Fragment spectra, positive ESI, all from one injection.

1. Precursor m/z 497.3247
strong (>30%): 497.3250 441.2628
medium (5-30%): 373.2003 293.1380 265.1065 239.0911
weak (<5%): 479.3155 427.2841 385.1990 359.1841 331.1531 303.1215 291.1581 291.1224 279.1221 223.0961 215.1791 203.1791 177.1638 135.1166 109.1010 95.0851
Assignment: The ion is best explained as C31H45O5+. Retention time: 14.5 min.
Assigned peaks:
- 239.0911 = C12H15O5+
- 265.1065 = C14H17O5+
- 293.1380 = C16H21O5+
- 373.2003 = C22H29O5+
- 441.2628 = C27H37O5+ (C4H8 lost)
- 497.3250 = C31H45O5+ precursor

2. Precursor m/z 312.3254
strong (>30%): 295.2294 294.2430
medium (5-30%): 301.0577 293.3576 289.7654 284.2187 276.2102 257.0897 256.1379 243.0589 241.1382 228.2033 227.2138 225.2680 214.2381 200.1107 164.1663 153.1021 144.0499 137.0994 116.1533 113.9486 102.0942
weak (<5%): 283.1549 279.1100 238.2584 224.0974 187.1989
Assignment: Not annotated. Retention time: 14.4 min.

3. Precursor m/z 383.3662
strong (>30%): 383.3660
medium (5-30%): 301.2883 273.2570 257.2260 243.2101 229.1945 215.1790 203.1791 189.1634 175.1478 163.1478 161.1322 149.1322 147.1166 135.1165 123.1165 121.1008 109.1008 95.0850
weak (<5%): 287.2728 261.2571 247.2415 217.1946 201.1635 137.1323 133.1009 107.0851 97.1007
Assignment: Composition C28H47+; not identified further. Likely class: Steroids and steroid derivatives. Retention time: 14.9 min.
Assigned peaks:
- 95.0850 = C7H11+
- 97.1007 = C7H13+
- 107.0851 = C8H11+
- 109.1008 = C8H13+
- 121.1008 = C9H13+
- 123.1165 = C9H15+
- 133.1009 = C10H13+
- 135.1165 = C10H15+
- 137.1323 = C10H17+
- 147.1166 = C11H15+
- 149.1322 = C11H17+
- 161.1322 = C12H17+
- 163.1478 = C12H19+
- 175.1478 = C13H19+
- 189.1634 = C14H21+
- 201.1635 = C15H21+
- 203.1791 = C15H23+
- 215.1790 = C16H23+
- 217.1946 = C16H25+
- 229.1945 = C17H25+
- 243.2101 = C18H27+
- 247.2415 = C18H31+
- 257.2260 = C19H29+
- 261.2571 = C19H33+
- 273.2570 = C20H33+
- 287.2728 = C21H35+ (C7H12 lost)
- 301.2883 = C22H37+ (C6H10 lost)
- 383.3660 = C28H47+ precursor

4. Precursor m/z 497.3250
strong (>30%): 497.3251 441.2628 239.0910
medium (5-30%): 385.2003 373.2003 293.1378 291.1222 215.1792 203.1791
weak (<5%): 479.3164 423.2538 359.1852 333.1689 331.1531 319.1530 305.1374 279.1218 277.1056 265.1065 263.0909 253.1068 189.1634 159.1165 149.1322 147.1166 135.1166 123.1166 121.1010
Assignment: The ion is best explained as C31H45O5+. Retention time: 14.9 min.
Assigned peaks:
- 203.1791 = C15H23+
- 215.1792 = C16H23+
- 239.0910 = C12H15O5+
- 265.1065 = C14H17O5+
- 291.1222 = C16H19O5+
- 293.1378 = C16H21O5+
- 373.2003 = C22H29O5+
- 385.2003 = C23H29O5+
- 441.2628 = C27H37O5+ (C4H8 lost)
- 497.3251 = C31H45O5+ precursor

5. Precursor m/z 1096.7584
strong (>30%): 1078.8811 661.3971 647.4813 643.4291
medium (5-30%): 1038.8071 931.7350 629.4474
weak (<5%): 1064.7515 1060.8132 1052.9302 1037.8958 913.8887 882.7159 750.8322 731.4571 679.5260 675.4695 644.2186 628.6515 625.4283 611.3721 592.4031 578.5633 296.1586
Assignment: Unknown. Retention time: 15.1 min.

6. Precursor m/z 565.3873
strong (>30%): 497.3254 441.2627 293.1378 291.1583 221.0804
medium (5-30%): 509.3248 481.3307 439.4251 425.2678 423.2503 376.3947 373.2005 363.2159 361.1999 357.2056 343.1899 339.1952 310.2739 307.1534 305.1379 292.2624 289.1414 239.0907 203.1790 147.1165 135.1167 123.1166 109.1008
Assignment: Tentative composition C36H53O5+. Retention time: 14.8 min.
Assigned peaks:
- 109.1008 = C8H13+
- 123.1166 = C9H15+
- 135.1167 = C10H15+
- 147.1165 = C11H15+
- 203.1790 = C15H23+
- 221.0804 = C12H13O4+
- 239.0907 = C12H15O5+
- 291.1583 = C17H23O4+
- 293.1378 = C16H21O5+
- 305.1379 = C17H21O5+
- 307.1534 = C17H23O5+
- 339.1952 = C22H27O3+
- 343.1899 = C21H27O4+
- 357.2056 = C22H29O4+
- 361.1999 = C21H29O5+
- 363.2159 = C21H31O5+
- 373.2005 = C22H29O5+
- 425.2678 = C27H37O4+
- 441.2627 = C27H37O5+
- 481.3307 = C31H45O4+ (C5H8O lost)
- 497.3254 = C31H45O5+ (C5H8 lost)
- 509.3248 = C32H45O5+ (C4H8 lost)

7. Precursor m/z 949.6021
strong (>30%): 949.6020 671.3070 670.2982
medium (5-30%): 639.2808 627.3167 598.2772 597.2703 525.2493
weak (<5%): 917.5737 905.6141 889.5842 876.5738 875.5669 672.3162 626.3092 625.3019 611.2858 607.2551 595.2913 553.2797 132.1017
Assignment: Not annotated. Retention time: 14.5 min.

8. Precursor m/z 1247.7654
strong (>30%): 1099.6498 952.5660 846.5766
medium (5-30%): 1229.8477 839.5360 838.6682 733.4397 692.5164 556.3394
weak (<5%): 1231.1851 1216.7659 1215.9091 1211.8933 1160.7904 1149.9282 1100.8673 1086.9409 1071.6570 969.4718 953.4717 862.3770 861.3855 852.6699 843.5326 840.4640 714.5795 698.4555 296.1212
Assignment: Unknown. Retention time: 15.4 min.

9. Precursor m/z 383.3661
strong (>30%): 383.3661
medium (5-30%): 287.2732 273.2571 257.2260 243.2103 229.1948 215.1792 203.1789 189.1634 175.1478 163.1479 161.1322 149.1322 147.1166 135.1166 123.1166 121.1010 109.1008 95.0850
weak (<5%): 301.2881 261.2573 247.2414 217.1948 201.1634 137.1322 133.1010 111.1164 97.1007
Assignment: Composition C28H47+; not identified further. Likely class: Steroids and steroid derivatives. Retention time: 15.0 min.
Assigned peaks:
- 95.0850 = C7H11+
- 97.1007 = C7H13+
- 109.1008 = C8H13+
- 111.1164 = C8H15+
- 121.1010 = C9H13+
- 123.1166 = C9H15+
- 133.1010 = C10H13+
- 135.1166 = C10H15+
- 137.1322 = C10H17+
- 147.1166 = C11H15+
- 149.1322 = C11H17+
- 161.1322 = C12H17+
- 163.1479 = C12H19+
- 175.1478 = C13H19+
- 189.1634 = C14H21+
- 201.1634 = C15H21+
- 203.1789 = C15H23+
- 215.1792 = C16H23+
- 217.1948 = C16H25+
- 229.1948 = C17H25+
- 243.2103 = C18H27+
- 247.2414 = C18H31+
- 257.2260 = C19H29+
- 261.2573 = C19H33+
- 273.2571 = C20H33+
- 287.2732 = C21H35+ (C7H12 lost)
- 301.2881 = C22H37+ (C6H10 lost)
- 383.3661 = C28H47+ precursor

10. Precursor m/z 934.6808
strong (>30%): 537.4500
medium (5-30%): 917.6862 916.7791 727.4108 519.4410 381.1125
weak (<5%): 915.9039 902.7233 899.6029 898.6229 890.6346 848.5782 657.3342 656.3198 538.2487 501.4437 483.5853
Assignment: Unknown. Retention time: 15.3 min.

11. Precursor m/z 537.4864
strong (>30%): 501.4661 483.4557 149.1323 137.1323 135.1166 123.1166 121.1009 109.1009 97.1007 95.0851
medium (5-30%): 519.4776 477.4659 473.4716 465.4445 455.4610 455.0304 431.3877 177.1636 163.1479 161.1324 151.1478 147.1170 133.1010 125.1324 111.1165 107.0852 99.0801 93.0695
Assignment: Composition C34H65O4+; not identified further. Retention time: 14.6 min.
Assigned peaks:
- 93.0695 = C7H9+
- 95.0851 = C7H11+
- 97.1007 = C7H13+
- 99.0801 = C6H11O+
- 107.0852 = C8H11+
- 109.1009 = C8H13+
- 111.1165 = C8H15+
- 121.1009 = C9H13+
- 123.1166 = C9H15+
- 125.1324 = C9H17+
- 133.1010 = C10H13+
- 135.1166 = C10H15+
- 137.1323 = C10H17+
- 147.1170 = C11H15+
- 149.1323 = C11H17+
- 151.1478 = C11H19+
- 161.1324 = C12H17+
- 163.1479 = C12H19+
- 177.1636 = C13H21+
- 455.4610 = C33H59+ (CH6O4 lost)
- 465.4445 = C34H57+ (H8O4 lost)
- 473.4716 = C33H61O+ (CH2O2 + H2O lost)
- 477.4659 = C32H61O2+ (C2H4O2 lost)
- 483.4557 = C34H59O+ (3 H2O lost)
- 501.4661 = C34H61O2+ (2 H2O lost)
- 519.4776 = C34H63O3+ (H2O lost)

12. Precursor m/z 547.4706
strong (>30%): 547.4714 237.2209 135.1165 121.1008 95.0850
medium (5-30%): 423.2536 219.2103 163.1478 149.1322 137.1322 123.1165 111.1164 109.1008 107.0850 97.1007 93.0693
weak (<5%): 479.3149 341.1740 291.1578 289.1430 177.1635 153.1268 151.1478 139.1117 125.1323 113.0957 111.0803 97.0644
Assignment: Composition C35H63O4+; not identified further. Likely class: Glycerolipids. Retention time: 14.2 min.
Assigned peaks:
- 93.0693 = C7H9+
- 95.0850 = C7H11+
- 97.0644 = C6H9O+
- 97.1007 = C7H13+
- 107.0850 = C8H11+
- 109.1008 = C8H13+
- 111.0803 = C7H11O+
- 111.1164 = C8H15+
- 113.0957 = C7H13O+
- 121.1008 = C9H13+
- 123.1165 = C9H15+
- 125.1323 = C9H17+
- 135.1165 = C10H15+
- 137.1322 = C10H17+
- 139.1117 = C9H15O+
- 149.1322 = C11H17+
- 151.1478 = C11H19+
- 153.1268 = C10H17O+
- 163.1478 = C12H19+
- 177.1635 = C13H21+
- 219.2103 = C16H27+
- 237.2209 = C16H29O+
- 547.4714 = C35H63O4+ precursor

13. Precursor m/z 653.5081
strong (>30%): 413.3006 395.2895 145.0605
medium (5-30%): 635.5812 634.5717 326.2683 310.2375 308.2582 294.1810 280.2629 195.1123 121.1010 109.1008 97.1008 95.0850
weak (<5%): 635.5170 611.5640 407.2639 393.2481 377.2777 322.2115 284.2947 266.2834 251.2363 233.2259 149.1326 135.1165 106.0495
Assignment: Ion C37H69N2O7+, likely [M+H]+ of C37H68N2O7; structure open. Likely class: Carboxylic acids and derivatives. Retention time: 14.7 min.
Chance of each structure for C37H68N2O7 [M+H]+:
- 46% CC(C)CCCCCCCC=CCCC(=O)OC(CCCCCCCCCCCC(C)C)CC(=O)NCC(=O)NC(CO)C(=O)O
- 9% CCCCCC=CCCCCCCCC(=O)OC(CCCCCCCC)CCCCCCCC(=O)NCC(=O)NC(CO)C(=O)O
- 45% other
Assigned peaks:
- 95.0850 = C7H11+
- 97.1008 = C7H13+
- 106.0495 = C3H8NO3+
- 109.1008 = C8H13+
- 121.1010 = C9H13+
- 145.0605 = C5H9N2O3+
- 195.1123 = C10H15N2O2+
- 233.2259 = C17H29+
- 251.2363 = C17H31O+
- 280.2629 = C18H34NO+
- 284.2947 = C18H38NO+
- 294.1810 = C17H26O4+•
- 308.2582 = C19H34NO2+
- 310.2375 = C18H32NO3+
- 326.2683 = C19H36NO3+
- 395.2895 = C22H39N2O4+
- 413.3006 = C22H41N2O5+

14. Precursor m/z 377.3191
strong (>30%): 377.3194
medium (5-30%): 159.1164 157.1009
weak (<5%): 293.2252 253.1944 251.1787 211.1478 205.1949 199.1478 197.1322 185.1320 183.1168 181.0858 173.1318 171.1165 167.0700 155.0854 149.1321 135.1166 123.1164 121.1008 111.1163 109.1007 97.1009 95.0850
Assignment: Composition C28H41+; not identified further. Retention time: 14.1 min.
Chance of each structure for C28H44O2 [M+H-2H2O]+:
- 6% CC1=C(C=CC2=CCCC3(C)C2CCC3C(C)C=CC(C)C(C)C)CC(O)CC1O
- 5% CC(C)C(C)C=CC(C)C1CCC2C3=C(CCC21C)C1(C)CCC(O)CC1(O)C=C3 (in silico)
- 89% other
Assigned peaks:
- 95.0850 = C7H11+
- 97.1009 = C7H13+
- 109.1007 = C8H13+
- 111.1163 = C8H15+
- 123.1164 = C9H15+
- 135.1166 = C10H15+
- 149.1321 = C11H17+
- 155.0854 = C12H11+
- 157.1009 = C12H13+
- 159.1164 = C12H15+
- 171.1165 = C13H15+
- 173.1318 = C13H17+
- 185.1320 = C14H17+
- 197.1322 = C15H17+
- 199.1478 = C15H19+
- 211.1478 = C16H19+
- 251.1787 = C19H23+
- 253.1944 = C19H25+
- 293.2252 = C22H29+ (C6H12 lost)
- 377.3194 = C28H41+ precursor

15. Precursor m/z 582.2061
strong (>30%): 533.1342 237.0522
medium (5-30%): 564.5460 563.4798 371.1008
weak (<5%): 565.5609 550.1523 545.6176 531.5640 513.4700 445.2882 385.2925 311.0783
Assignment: Unassigned. Retention time: 15.1 min.

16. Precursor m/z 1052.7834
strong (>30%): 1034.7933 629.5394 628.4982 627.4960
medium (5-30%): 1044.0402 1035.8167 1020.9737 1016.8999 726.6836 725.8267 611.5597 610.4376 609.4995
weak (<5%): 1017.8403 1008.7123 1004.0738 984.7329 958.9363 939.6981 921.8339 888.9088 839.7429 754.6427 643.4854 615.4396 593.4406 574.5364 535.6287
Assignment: Unassigned. Retention time: 15.4 min.

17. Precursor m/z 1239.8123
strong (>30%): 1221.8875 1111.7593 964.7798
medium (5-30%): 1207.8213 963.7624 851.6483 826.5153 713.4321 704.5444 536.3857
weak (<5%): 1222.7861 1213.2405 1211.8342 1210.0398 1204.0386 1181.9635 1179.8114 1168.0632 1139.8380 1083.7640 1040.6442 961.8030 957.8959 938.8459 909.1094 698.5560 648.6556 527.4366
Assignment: No confident match or formula. Retention time: 15.7 min.

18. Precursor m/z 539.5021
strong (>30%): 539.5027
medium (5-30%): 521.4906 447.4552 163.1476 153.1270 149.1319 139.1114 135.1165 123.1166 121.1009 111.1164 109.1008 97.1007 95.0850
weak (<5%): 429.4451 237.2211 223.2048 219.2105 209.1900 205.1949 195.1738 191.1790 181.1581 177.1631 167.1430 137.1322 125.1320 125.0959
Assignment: Composition C34H67O4+; not identified further. Retention time: 15.3 min.
Assigned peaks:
- 95.0850 = C7H11+
- 97.1007 = C7H13+
- 109.1008 = C8H13+
- 111.1164 = C8H15+
- 121.1009 = C9H13+
- 123.1166 = C9H15+
- 125.0959 = C8H13O+
- 125.1320 = C9H17+
- 135.1165 = C10H15+
- 137.1322 = C10H17+
- 139.1114 = C9H15O+
- 149.1319 = C11H17+
- 153.1270 = C10H17O+
- 163.1476 = C12H19+
- 167.1430 = C11H19O+
- 177.1631 = C13H21+
- 181.1581 = C12H21O+
- 191.1790 = C14H23+
- 195.1738 = C13H23O+
- 205.1949 = C15H25+
- 209.1900 = C14H25O+
- 219.2105 = C16H27+
- 223.2048 = C15H27O+
- 237.2211 = C16H29O+
- 429.4451 = C31H57+
- 447.4552 = C31H59O+ (C3H8O3 lost)
- 521.4906 = C34H65O3+ (H2O lost)
- 539.5027 = C34H67O4+ precursor

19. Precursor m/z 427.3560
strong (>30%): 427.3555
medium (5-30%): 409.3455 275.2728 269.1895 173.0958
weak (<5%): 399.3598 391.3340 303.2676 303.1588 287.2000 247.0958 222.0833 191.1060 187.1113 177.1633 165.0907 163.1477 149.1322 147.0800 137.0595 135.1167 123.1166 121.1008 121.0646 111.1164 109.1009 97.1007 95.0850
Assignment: Composition C29H47O2+; not identified further. Likely class: Steroids and steroid derivatives. Retention time: 14.8 min.
Assigned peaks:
- 95.0850 = C7H11+
- 97.1007 = C7H13+
- 109.1009 = C8H13+
- 111.1164 = C8H15+
- 121.0646 = C8H9O+
- 121.1008 = C9H13+
- 123.1166 = C9H15+
- 135.1167 = C10H15+
- 137.0595 = C8H9O2+
- 147.0800 = C10H11O+
- 149.1322 = C11H17+
- 163.1477 = C12H19+
- 165.0907 = C10H13O2+
- 173.0958 = C12H13O+
- 177.1633 = C13H21+
- 187.1113 = C13H15O+
- 191.1060 = C12H15O2+
- 269.1895 = C19H25O+
- 275.2728 = C20H35+
- 287.2000 = C19H27O2+
- 303.2676 = C21H35O+
- 391.3340 = C29H43+ (2 H2O lost)
- 399.3598 = C28H47O+ (CO lost)
- 409.3455 = C29H45O+ (H2O lost)
- 427.3555 = C29H47O2+ precursor

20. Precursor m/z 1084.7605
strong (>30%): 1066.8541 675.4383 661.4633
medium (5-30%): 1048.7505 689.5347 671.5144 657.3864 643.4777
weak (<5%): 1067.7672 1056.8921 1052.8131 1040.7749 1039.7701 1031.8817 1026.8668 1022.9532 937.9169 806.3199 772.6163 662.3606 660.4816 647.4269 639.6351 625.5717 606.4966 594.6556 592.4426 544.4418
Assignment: Unassigned. Retention time: 15.0 min.

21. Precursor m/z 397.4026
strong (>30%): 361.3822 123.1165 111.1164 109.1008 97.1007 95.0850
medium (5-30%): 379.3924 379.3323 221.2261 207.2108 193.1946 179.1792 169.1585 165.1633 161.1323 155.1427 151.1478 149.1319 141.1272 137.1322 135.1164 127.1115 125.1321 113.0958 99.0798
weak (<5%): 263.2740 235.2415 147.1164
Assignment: Ion C26H53O2+, likely [M+H]+ of C26H52O2; structure open. Retention time: 15.4 min.
Assigned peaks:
- 95.0850 = C7H11+
- 97.1007 = C7H13+
- 99.0798 = C6H11O+
- 109.1008 = C8H13+
- 111.1164 = C8H15+
- 113.0958 = C7H13O+
- 123.1165 = C9H15+
- 125.1321 = C9H17+
- 127.1115 = C8H15O+
- 135.1164 = C10H15+
- 137.1322 = C10H17+
- 141.1272 = C9H17O+
- 149.1319 = C11H17+
- 151.1478 = C11H19+
- 155.1427 = C10H19O+
- 165.1633 = C12H21+
- 169.1585 = C11H21O+
- 179.1792 = C13H23+
- 193.1946 = C14H25+
- 207.2108 = C15H27+
- 361.3822 = C26H49+ (2 H2O lost)
- 379.3924 = C26H51O+ (H2O lost)

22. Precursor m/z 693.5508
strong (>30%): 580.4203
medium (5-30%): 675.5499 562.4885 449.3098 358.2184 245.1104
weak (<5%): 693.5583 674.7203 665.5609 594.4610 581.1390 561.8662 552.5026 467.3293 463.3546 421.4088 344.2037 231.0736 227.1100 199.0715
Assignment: Unassigned. Retention time: 14.4 min.

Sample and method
Source given for the study: soil microbial community
Mass spectrometer: LTQ Orbitrap Velos Pro
Method: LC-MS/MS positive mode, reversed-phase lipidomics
Time: 180 min after wet-up
Treatment: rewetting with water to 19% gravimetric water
Material: arid grassland soil
Title: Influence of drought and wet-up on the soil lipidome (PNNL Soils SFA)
